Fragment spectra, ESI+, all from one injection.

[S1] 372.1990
88.0221 : 100 C3H6NS+
72.0452 : 49 C3H6NO+
208.0791 : 15 C11H14NOS+ (C11H16O lost)
147.0652 : 11
282.2791 : 10
196.0792 : 9 C10H14NOS+ (C12H16O lost)
129.0549 : 9
89.0603 : 6
316.1360 : 5
177.1275 : 5 C12H17O+ (C10H13NOS lost)
111.0443 : 4
101.0602 : 4
91.0582 : 3
180.0847 : 3
133.0862 : 3
90.0919 : 3
57.0707 : 3
250.9382 : 3
71.0863 : 2
232.9277 : 2
121.0651 : 2
89.0255 : 2
Result: C22H30NO2S+; most likely C22H29NO2S as [M+H]+. No structure assigned. Estimated probability 0.93. It comes off at 2.9 min.

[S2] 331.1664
219.0414 : 100 C8H12O5P+ (C8H16 lost)
275.1040 : 41 C12H20O5P+ (C4H8 lost)
149.0960 : 33 C10H13O+ (C6H15O4P lost)
57.0707 : 15 C4H9+
127.0155 : 9 C2H8O4P+
220.0448 : 7
276.1078 : 5
121.0650 : 5 C8H9O+
80.9483 : 5
121.1012 : 4 C9H13+
150.0994 : 3
98.9845 : 3
302.8828 : 2
Result: C16H28O5P+; most likely C16H27O5P as [M+H]+. No structure assigned. Estimated probability 0.97. It comes off at 2.2 min.
Candidates for C16H27O5P [M+H]+, with the chance of each: 0.50 (3,5-ditert-butyl-4-hydroxyphenyl) dimethyl phosphate, COP(=O)(OC)Oc1cc(C(C)(C)C)c(O)c(C(C)(C)C)c1 | 0.50 something else

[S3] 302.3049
302.3052 : 100 C18H40NO2+ (precursor)
240.2682 : 6 C16H34N+ (C2H6O2 lost)
284.2944 : 4
106.0866 : 4
102.0919 : 2
98.1055 : 1
245.0772 : 1
250.9157 : 1
88.0761 : 1
222.9213 : 1
166.0756 : 1
81.0701 : 1 C6H9+
220.0192 : 1
228.1480 : 1
87.0953 : 1
88.0967 : 1
59.9980 : 1
Result: Composition C18H40NO2+; not identified further. Estimated probability 1.00. It comes off at 2.1 min.

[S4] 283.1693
283.1693 : 100 C19H23O2+ (precursor)
175.1118 : 42 C12H15O+ (C7H8O lost)
147.1168 : 41 C11H15+ (C8H8O2 lost)
121.1013 : 32 C9H13+ (C10H10O2 lost)
133.1012 : 17 C10H13+ (C9H10O2 lost)
89.0602 : 11
119.0858 : 9 C9H11+ (C10H12O2 lost)
121.0650 : 7 C8H9O+ (C11H14O lost)
105.0702 : 5 C8H9+ (C11H14O2 lost)
148.1202 : 5
176.1152 : 5
250.9382 : 4
133.0862 : 4
163.1119 : 3 C11H15O+ (C8H8O lost)
133.0651 : 3 C9H9O+ (C10H14O lost)
218.9833 : 3
157.1015 : 3 C12H13+ (C7H10O2 lost)
232.9297 : 3
147.0803 : 2 C10H11O+ (C9H12O lost)
95.0860 : 2 C7H11+ (C12H12O2 lost)
122.1046 : 2
107.0857 : 2 C8H11+ (C11H12O2 lost)
Result: Composition C19H23O2+; not identified further. Estimated probability 1.00. It comes off at 2.9 min.

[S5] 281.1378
135.0806 : 100 C9H11O+ (C6H10O4 lost)
107.0859 : 37 C8H11+ (C7H10O5 lost)
69.0343 : 26 C4H5O+
85.0290 : 14 C4H5O2+ (C11H16O3 lost)
111.0444 : 13 C6H7O2+ (C9H14O3 lost)
91.0395 : 13 C3H7O3+ (C12H14O2 lost)
83.0498 : 12 C5H7O+ (C10H14O4 lost)
57.0343 : 11 C3H5O+
129.0548 : 9 C6H9O3+ (C9H12O2 lost)
136.0839 : 9
61.0293 : 9 C2H5O2+
119.0858 : 7 C9H11+ (C6H10O5 lost)
147.0653 : 5 C6H11O4+ (C9H10O lost)
81.0342 : 5 C5H5O+
164.9309 : 5
99.0445 : 4 C5H7O2+ (C10H14O3 lost)
87.0448 : 3
108.0891 : 3
103.0393 : 2
73.0292 : 2
Result: Composition C15H21O5+; not identified further. Estimated probability 1.00. It comes off at 1.5 min.
Candidates for C15H22O6 [M+H-H2O]+, with the chance of each: 0.27 Cc1ccc(C2OC(CO)C(O)C(C(O)CO)O2)cc1C | 0.09 Cc1ccc(C2OCC(O)C(C(O)C(O)CO)O2)cc1C | 0.07 Cc1ccc(C2OCC(O)C(C(O)C(O)CO)O2)c(C)c1 | 0.57 something else

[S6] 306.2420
194.1178 : 100 C11H16NO2+ (C8H16 lost)
250.1803 : 68 C15H24NO2+ (C4H8 lost)
164.9311 : 12
195.1211 : 10
165.1276 : 10 C11H17O+ (C8H15NO lost)
251.1842 : 9
266.8932 : 8
57.0707 : 7 C4H9+
91.0548 : 6 C7H7+
213.2408 : 5
186.9122 : 5
204.9226 : 5
288.8604 : 5
80.9485 : 4
212.2375 : 3
92.0581 : 3
289.2161 : 2
Result: Composition C19H32NO2+; not identified further. Estimated probability 1.00. It comes off at 1.8 min.

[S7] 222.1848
177.1275 : 100 C12H17O+ (C2H7N lost)
119.0494 : 19 C8H7O+ (C6H17N lost)
178.1230 : 17 C11H16NO+ (C3H8 lost)
222.1851 : 15 C14H24NO+ (precursor)
164.9309 : 14
58.0660 : 11 C3H8N+ (C11H16O lost)
163.0391 : 6
149.0235 : 4
90.9771 : 3
179.1264 : 3
Result: Composition C14H24NO+; not identified further. Estimated probability 0.96. It comes off at 1.6 min.

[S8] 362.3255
362.3263 : 100 C20H44NO4+ (precursor)
132.1020 : 13 C6H14NO2+
300.2896 : 10 C18H38NO2+ (C2H6O2 lost)
194.1388 : 8 C8H20NO4+ (C12H24 lost)
256.2634 : 7 C16H34NO+ (C4H10O3 lost)
274.2739 : 4 C16H36NO2+ (C4H8O2 lost)
176.1282 : 3 C8H18NO3+ (C12H26O lost)
318.3001 : 3 C18H40NO3+ (C2H4O lost)
301.2933 : 2
114.0918 : 1 C6H12NO+
257.2666 : 1
88.0763 : 1 C4H10NO+
88.0399 : 1 C3H6NO2+
133.1053 : 1
344.3154 : 1
244.8705 : 1
275.2775 : 1
195.1421 : 1
123.1168 : 1
202.1076 : 1
Result: Composition C20H44NO4+; not identified further. Estimated probability 1.00. It comes off at 1.5 min.

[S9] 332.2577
276.1956 : 100 C17H26NO2+ (C4H8 lost)
220.1331 : 58 C13H18NO2+ (C8H16 lost)
80.9484 : 21
277.1988 : 16
72.0814 : 13 C4H10N+
332.2582 : 10 C21H34NO2+ (precursor)
98.9845 : 9
256.8641 : 8
82.9454 : 8
221.1366 : 8
302.8857 : 4
57.0707 : 4
120.0577 : 3
123.1170 : 2
90.9772 : 2
Result: C21H34NO2+; most likely C21H33NO2 as [M+H]+. No structure assigned. Estimated probability 0.90. It comes off at 1.9 min.
Candidates for C21H33NO2 [M+H]+, with the chance of each: 0.46 CC(C)(C)c1cc(CCC(=O)N2CCCC2)cc(C(C)(C)C)c1O | 0.03 CCC1COC(CCc2cc(C(C)(C)C)c(O)c(C(C)(C)C)c2)=N1 | 0.51 something else

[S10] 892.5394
105.0703 : 100 C8H9+
89.0603 : 72
133.0860 : 40
225.1274 : 31 C16H17O+
147.0805 : 21 C10H11O+
87.0446 : 11 C4H7O2+
121.0650 : 11 C8H9O+
131.0856 : 9 C10H11+
149.0963 : 6 C10H13O+
177.1123 : 5
106.0736 : 5
107.0706 : 4 C4H11O3+
269.1531 : 4
251.1431 : 4
223.1116 : 4
131.0708 : 3
226.1306 : 3
117.0913 : 3
373.2160 : 2
249.1273 : 2
165.0910 : 2
Result: C48H78NO14+; most likely C48H74O14 as [M+NH4]+. No structure assigned. Estimated probability 0.95. It comes off at 1.8 min.
Candidates for C48H74O14 [M+NH4]+, with the chance of each: 0.30 CC(c1ccccc1)c1ccc(OCCOCCOCCOCCOCCOCCOCCOCCOCCOCCOCCOCCOCCO)c(C(C)c2ccccc2)c1 | 0.70 something else

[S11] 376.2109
191.1067 : 100 C12H15O2+ (piece *C(C)(C)c1ccc(OCC2CO2)cc1)
135.0806 : 69 C9H11O+
209.1173 : 60 C12H17O3+ (piece *C(C)(C)c1ccc(OCC(O)CO)cc1)
161.0961 : 13 C11H13O+
192.1103 : 10
210.1203 : 7
173.0965 : 6 C12H13O+
136.0840 : 4
Result: Bisphenol A (2,3-dihydroxypropyl) glycidyl ether, C21H26O5, [M+NH4]+, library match (level 2). SMILES C(Oc1ccc(C(C)(C)c2ccc(OCC(O)CO)cc2)cc1)C1CO1. It comes off at 1.4 min.

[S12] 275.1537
275.1512 : 100
198.1151 : 22 C13H14N2+•
184.0994 : 19 C12H12N2+•
181.0854 : 9
182.0928 : 8
169.0888 : 7 C12H11N+•
256.2632 : 5
180.0808 : 5 C13H10N+ (C6H9N lost)
168.0765 : 5
256.8637 : 5
220.1333 : 5
234.8819 : 4
106.0864 : 4
212.2377 : 4
167.0727 : 3 C12H9N+•
88.0763 : 3
197.1078 : 3 C13H13N2+ (C6H6 lost)
183.0897 : 2
199.1183 : 2
106.0653 : 2 C7H8N+ (C12H11N lost)
183.1045 : 2
90.9771 : 2
Result: C19H19N2+; most likely C19H18N2 as [M+H]+. No structure assigned. Class: Benzene and substituted derivatives. Estimated probability 0.96. It comes off at 1.9 min.
Candidates for C19H18N2 [M+H]+, with the chance of each: 0.21 PTPD, Cc1ccccc1Nc1ccc(Nc2ccccc2)cc1 | 0.12 4-N-(3-methylphenyl)-1-N-phenylbenzene-1,4-diamine, Cc1cccc(Nc2ccc(Nc3ccccc3)cc2)c1 | 0.10 4-N-(4-methylphenyl)-1-N-phenylbenzene-1,4-diamine, Cc1ccc(Nc2ccc(Nc3ccccc3)cc2)cc1 | 0.57 something else

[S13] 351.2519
165.1276 : 100 C11H17O+ (C10H18O3 lost)
289.2163 : 48 C19H29O2+ (C2H6O2 lost)
102.0918 : 21
351.2516 : 20 C21H35O4+ (precursor)
123.1171 : 19
202.1076 : 16
99.0809 : 15 C6H11O+
81.0705 : 14 C6H9+
109.0651 : 13 C7H9O+
191.1432 : 13 C13H19O+ (C8H16O3 lost)
80.9485 : 12
95.0860 : 12 C7H11+
71.0863 : 10 C5H11+
90.9772 : 10
261.2213 : 10 C18H29O+ (C3H6O3 lost)
166.1311 : 9
143.0942 : 9
290.2201 : 8
173.1326 : 8 C13H17+ (C8H18O4 lost)
119.0858 : 8 C9H11+
333.2420 : 8 C21H33O3+ (H2O lost)
193.1389 : 7
Result: Composition C21H35O4+; not identified further. Estimated probability 0.92. It comes off at 1.7 min.

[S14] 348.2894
236.1645 : 100 C14H22NO2+ (C8H16 lost)
292.2270 : 36 C18H30NO2+ (C4H8 lost)
88.1126 : 28 C5H14N+
291.2145 : 16
237.1676 : 14
80.9484 : 8
136.0616 : 8
235.1518 : 6
300.8527 : 6
293.2302 : 6
57.0707 : 6 C4H9+
318.8644 : 6
278.8864 : 5
296.8971 : 5
86.0969 : 4 C5H12N+
234.1490 : 4 C14H20NO2+ (C8H18 lost)
68.0431 : 4
290.2112 : 4
90.9773 : 3
82.9457 : 3
164.9183 : 3
89.0601 : 3
Result: Composition C22H38NO2+; not identified further. Class: Benzene and substituted derivatives. Estimated probability 0.98. It comes off at 2.2 min.

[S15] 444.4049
444.4050 : 100 C26H54NO4+ (precursor)
382.3680 : 38 C24H48NO2+ (C2H6O2 lost)
338.3419 : 16 C22H44NO+ (C4H10O3 lost)
383.3708 : 8
132.1021 : 7 C6H14NO2+
102.0919 : 5 C5H12NO+
89.0602 : 5
91.0580 : 4
250.9392 : 4
202.1071 : 3
359.0290 : 3
80.9485 : 3
88.0223 : 3
88.0764 : 3 C4H10NO+
123.1172 : 3
133.0862 : 3
73.0291 : 3 C3H5O2+
116.0707 : 3 C5H10NO2+
194.1393 : 3 C8H20NO4+
90.9770 : 3
232.9281 : 2
339.3441 : 2
Result: C26H54NO4+; most likely C26H54NO4 as [M]+. No structure assigned. Estimated probability 0.76. It comes off at 2.8 min.
Candidates, with the chance of each: 0.13 CCCCCCCCC=CCCCCCCCCN(CCOCCO)CCOCCO as [M+H]+ | 0.11 CCCCCCCCC=CCCCCCCCC[N+](CCO)(CCO)CCOCCO as [M]+ (in silico) | 0.76 something else

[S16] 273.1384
273.1386 : 100 C19H17N2+ (precursor)
180.0808 : 66 C13H10N+ (C6H7N lost)
181.0888 : 63 C13H11N+•
167.0730 : 46 C12H9N+•
106.0655 : 16 C7H8N+ (C12H9N lost)
166.0653 : 9 C12H8N+ (C7H9N lost)
90.9772 : 8
107.0734 : 8 C7H9N+•
182.0928 : 7
168.0765 : 5
258.1151 : 4
212.2366 : 3
195.0915 : 2
58.0659 : 1
256.2638 : 1
255.1746 : 1
Result: Best ion formula, uncertain: C19H17N2+. Estimated probability 0.66. It comes off at 2.1 min.
Candidates for C19H16N2 [M+H]+, with the chance of each: 0.44 N-methyl-N-phenylcarbazol-9-amine, CN(c1ccccc1)n1c2ccccc2c2ccccc21 | 0.56 something else

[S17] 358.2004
191.1068 : 100 C12H15O2+ (piece *C(C)(C)c1ccc(OCC2CO2)cc1)
161.0962 : 20 C11H13O+ (C10H15NO3 lost)
135.0806 : 14 C9H11O+
192.1101 : 10
296.2943 : 3
281.1537 : 2
Result: Best structure, with high confidence: Bisphenol A diglycidyl ether, CC(C)(c1ccc(OCC2CO2)cc1)c1ccc(OCC2CO2)cc1 (C21H24O4, [M+NH4]+). Class: Benzene and substituted derivatives. Estimated probability 0.90. It comes off at 1.5 min.
Candidates for C21H24O4 [M+NH4]+, with the chance of each: 0.90 Bisphenol A diglycidyl ether, CC(C)(c1ccc(OCC2CO2)cc1)c1ccc(OCC2CO2)cc1 | 0.10 something else

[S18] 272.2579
254.2479 : 100 C16H32NO+ (H2O lost)
272.2592 : 44 C16H34NO2+ (precursor)
255.2512 : 16
100.0761 : 10 C5H10NO+ (C11H24O lost)
90.9772 : 10
58.0659 : 6 C3H8N+
82.9455 : 5
80.9484 : 4
104.0711 : 4
186.2217 : 4
123.1170 : 3
254.2845 : 3
240.2325 : 3
86.0605 : 3
214.1588 : 3
212.2377 : 2
174.1279 : 2
Result: C16H34NO2+; most likely C16H33NO2 as [M+H]+. No structure assigned. Estimated probability 0.78. It comes off at 1.8 min.
Candidates for C16H33NO2 [M+H]+, with the chance of each: 0.11 CCCCCCCCCCCCN1CCOC(O)C1 (in silico) | 0.89 something else

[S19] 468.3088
184.0734 : 100 C5H15NO4P+
104.1074 : 76 C5H14NO+
89.0602 : 42 C4H9O2+
133.0860 : 22 C6H13O3+
336.8022 : 15
86.0970 : 9 C5H12N+
71.0863 : 9 C5H11+
85.1018 : 7 C6H13+
57.0707 : 6 C4H9+
90.9773 : 5
318.7926 : 5
80.9484 : 5
285.2422 : 5 C17H33O3+ (C5H14NO4P lost)
185.0769 : 4
177.1126 : 3
450.2972 : 3
107.0706 : 3
308.8070 : 3
381.7997 : 3
326.8189 : 3
82.9456 : 2
125.0003 : 2
Result: Lipid: LPC 14:0 (C22H46NO7P, [M+H]+). The spectrum gives chain length, not branching or attachment site. It comes off at 2.4 min.

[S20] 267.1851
267.1855 : 100 C18H23N2+ (precursor)
183.0918 : 92 C12H11N2+ (C6H12 lost)
211.1229 : 82 C14H15N2+ (C4H8 lost)
166.0652 : 18 C12H8N+ (C6H15N lost)
253.1698 : 11 C17H21N2+ (CH2 lost)
184.0953 : 9
80.9485 : 7
164.9312 : 5
85.1018 : 4 C6H13+ (C12H10N2 lost)
82.9455 : 3
123.1170 : 2
167.0703 : 2
57.0707 : 2
Result: Composition C18H23N2+; not identified further. Estimated probability 0.97. It comes off at 1.6 min.

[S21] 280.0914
221.0185 : 100 C5H11NaO6P+ (C3H9N lost)
104.1074 : 54 C5H14NO+ (C3H6NaO5P lost)
149.0235 : 43
164.9306 : 18
80.9485 : 14
280.0922 : 11 C8H20NNaO6P+ (precursor)
223.1301 : 8
86.0970 : 8 C5H12N+ (C3H8NaO6P lost)
223.0944 : 8
221.1147 : 7
82.9455 : 6
57.0707 : 5 C4H9+
222.0221 : 5
150.0269 : 5
186.9120 : 3
191.1043 : 2
90.9773 : 2
Result: [M+Na]+ of C8H20NO6P: Glycero-3-phosphocholine, C[N+](C)(C)CCOP(=O)([O-])OCC(O)CO, or an isomer much like it. Estimated probability 0.94. It comes off at 1.3 min.
Candidates for C8H20NO6P [M+Na]+, with the chance of each: 0.44 Glycero-3-phosphocholine, C[N+](C)(C)CCOP(=O)([O-])OCC(O)CO | 0.04 beta-glycerylphosphocholine, C[N+](C)(C)CCOP(=O)([O-])OC(CO)CO | 0.52 something else

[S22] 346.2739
290.2113 : 100 C18H28NO2+ (C4H8 lost)
234.1488 : 50 C14H20NO2+ (C8H16 lost)
86.0970 : 26 C5H12N+
291.2145 : 19
300.8530 : 18
284.2943 : 15
318.8643 : 13
80.9484 : 13
346.2740 : 12 C22H36NO2+ (precursor)
67.8906 : 7
250.9386 : 7
150.1127 : 7
296.8962 : 6
278.8867 : 6
164.9194 : 6
235.1520 : 6
102.0916 : 5 C5H12NO+
132.1021 : 4 C6H14NO2+
232.9287 : 4
90.9770 : 4
149.0186 : 4
112.0999 : 4
Result: Composition C22H36NO2+; not identified further. Estimated probability 0.97. It comes off at 2.2 min.

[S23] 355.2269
191.1067 : 100 C12H15O2+ (C11H16O lost)
177.1275 : 98 C12H17O+ (C11H14O2 lost)
121.0650 : 20 C8H9O+
192.1101 : 10
178.1309 : 10
299.1640 : 9 C19H23O3+ (C4H8 lost)
91.0580 : 6
57.0707 : 5 C4H9+
90.9772 : 3
97.1017 : 3
141.1275 : 3
81.0704 : 3
328.8631 : 3
83.0861 : 3
95.0859 : 3
69.0706 : 2
274.8991 : 2
123.1172 : 2
Result: C23H31O3+; most likely C23H30O3 as [M+H]+. No structure assigned. Class: Benzene and substituted derivatives. Estimated probability 0.95. It comes off at 2.5 min.
Candidates for C23H30O3 [M+H]+, with the chance of each: 0.14 Cc1cc(C(C)(C)C)cc(Cc2cc(C(C)(C)C)cc(C=O)c2O)c1O | 0.86 something else

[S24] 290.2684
290.2689 : 100 C16H36NO3+ (precursor)
242.2478 : 39 C15H32NO+ (CH4O2 lost)
122.0814 : 13 C4H12NO3+ (C12H24 lost)
74.0608 : 6 C3H8NO+
243.2510 : 5
90.9772 : 4
118.0865 : 3 C5H12NO2+ (C11H24O lost)
272.2585 : 3 C16H34NO2+ (H2O lost)
58.0660 : 3 C3H8N+
56.0503 : 2 C3H6N+
88.0762 : 2 C4H10NO+
71.0863 : 2 C5H11+
86.0607 : 2 C4H8NO+
250.9154 : 2
57.0707 : 1
85.1017 : 1
186.9122 : 1
228.2326 : 1
Result: C16H36NO3+; most likely C16H35NO3 as [M+H]+. No structure assigned. Estimated probability 0.90. It comes off at 1.7 min.
Candidates for C16H35NO3 [M+H]+, with the chance of each: 0.49 N,N-bis(2-hydroxyethyl)dodecan-1-amine oxide, CCCCCCCCCCCC[N+]([O-])(CCO)CCO | 0.51 something else

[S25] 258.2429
230.2477 : 100 C14H32NO+ (CO lost)
240.2321 : 38 C15H30NO+ (H2O lost)
258.2426 : 37 C15H32NO2+ (precursor)
104.1074 : 29 C5H14NO+ (C10H18O lost)
231.2511 : 13
234.9608 : 8
212.2371 : 8 C14H30N+ (CH2O2 lost)
72.0451 : 6 C3H6NO+ (C12H26O lost)
62.0609 : 6 C2H8NO+ (C13H24O lost)
241.2352 : 5
57.0707 : 5 C4H9+
84.9603 : 3
216.9503 : 3
71.0863 : 3
58.0658 : 3
129.0544 : 3
123.1171 : 2
85.1018 : 2
90.0556 : 2
91.0548 : 2
Result: C15H32NO2+; most likely C15H31NO2 as [M+H]+. No structure assigned. Estimated probability 0.87. It comes off at 2.6 min.

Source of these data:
Source: Mus musculus
MS platform: Q Exactive Plus
Study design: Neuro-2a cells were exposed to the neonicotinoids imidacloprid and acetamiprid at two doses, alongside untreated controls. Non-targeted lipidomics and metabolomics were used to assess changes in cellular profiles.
Dose: 0
Strain: Neuro-2a
Treatment: untreated control
Material: cells
Title: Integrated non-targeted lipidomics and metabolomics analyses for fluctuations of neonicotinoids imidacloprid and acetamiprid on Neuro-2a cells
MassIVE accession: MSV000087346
